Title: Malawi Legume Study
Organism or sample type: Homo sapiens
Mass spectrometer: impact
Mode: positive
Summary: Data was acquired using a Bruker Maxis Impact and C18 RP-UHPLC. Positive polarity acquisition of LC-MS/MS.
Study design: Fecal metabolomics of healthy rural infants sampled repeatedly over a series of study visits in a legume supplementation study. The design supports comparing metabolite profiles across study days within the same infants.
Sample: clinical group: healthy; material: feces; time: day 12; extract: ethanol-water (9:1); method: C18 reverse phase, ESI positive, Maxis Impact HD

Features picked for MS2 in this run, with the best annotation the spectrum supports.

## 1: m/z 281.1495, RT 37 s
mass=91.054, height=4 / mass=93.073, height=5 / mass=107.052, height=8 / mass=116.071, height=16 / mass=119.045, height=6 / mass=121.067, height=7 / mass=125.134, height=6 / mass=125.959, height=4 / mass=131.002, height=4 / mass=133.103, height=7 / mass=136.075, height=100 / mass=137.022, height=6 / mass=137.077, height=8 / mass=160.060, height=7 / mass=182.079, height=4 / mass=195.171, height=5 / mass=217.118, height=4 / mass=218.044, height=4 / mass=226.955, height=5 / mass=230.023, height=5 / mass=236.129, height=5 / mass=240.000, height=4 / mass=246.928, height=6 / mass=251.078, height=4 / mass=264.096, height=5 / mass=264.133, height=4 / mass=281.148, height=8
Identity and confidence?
C14H21N2O4+; most likely C14H20N2O4 as [M+H]+. No structure assigned. Class: Carboxylic acids and derivatives.
Peaks: 116.071: C5H10NO2+ | 119.045: C3H7N2O3+ | 125.134: C9H17+ | 136.075: C8H10NO+ | 137.022: C7H5O3+ | 160.060: C6H10NO4+ | 236.129: C13H18NO3+ (CH3NO lost) | 281.148: precursor

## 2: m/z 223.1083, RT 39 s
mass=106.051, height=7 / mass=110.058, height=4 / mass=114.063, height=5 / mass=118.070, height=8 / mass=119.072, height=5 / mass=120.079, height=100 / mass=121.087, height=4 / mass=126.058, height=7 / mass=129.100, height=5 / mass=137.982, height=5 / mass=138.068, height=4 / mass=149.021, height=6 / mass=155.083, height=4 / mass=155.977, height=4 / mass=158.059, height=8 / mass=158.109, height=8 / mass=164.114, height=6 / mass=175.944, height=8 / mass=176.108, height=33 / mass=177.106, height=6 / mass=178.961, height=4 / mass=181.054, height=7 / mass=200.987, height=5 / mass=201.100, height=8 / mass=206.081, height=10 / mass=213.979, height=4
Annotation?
C11H15N2O3+; most likely C11H14N2O3 as [M+H]+. No structure assigned.
Peaks: 106.051: C3H8NO3+ | 119.072: C5H11O3+ | 158.059: C10H8NO+ (CH7NO2 lost) | 206.081: C11H12NO3+ (NH3 lost)

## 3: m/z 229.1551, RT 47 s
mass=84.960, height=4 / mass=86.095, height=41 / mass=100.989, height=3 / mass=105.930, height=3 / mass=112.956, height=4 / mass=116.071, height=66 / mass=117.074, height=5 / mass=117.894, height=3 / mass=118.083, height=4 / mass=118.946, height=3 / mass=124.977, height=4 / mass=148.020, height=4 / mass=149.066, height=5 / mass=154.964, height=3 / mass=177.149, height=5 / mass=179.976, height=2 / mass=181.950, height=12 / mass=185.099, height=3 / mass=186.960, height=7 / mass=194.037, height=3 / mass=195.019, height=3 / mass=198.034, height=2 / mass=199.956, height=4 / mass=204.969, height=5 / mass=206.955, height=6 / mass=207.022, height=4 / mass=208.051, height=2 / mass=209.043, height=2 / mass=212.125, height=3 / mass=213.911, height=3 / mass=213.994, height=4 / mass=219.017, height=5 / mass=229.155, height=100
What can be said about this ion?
C11H21N2O3+; most likely C11H20N2O3 as [M+H]+. No structure assigned.
Peaks: 86.095: C5H12N+ | 116.071: C5H10NO2+ | 229.155: precursor
Structure candidates for C11H20N2O3 [M+H]+, most likely first: 0.20 H-Ile-Pro-OH, CCC(C)C(N)C(=O)N1CCCC1C(=O)O | 0.09 Leucylproline, CC(C)CC(N)C(=O)N1CCCC1C(=O)O | 0.71 something else
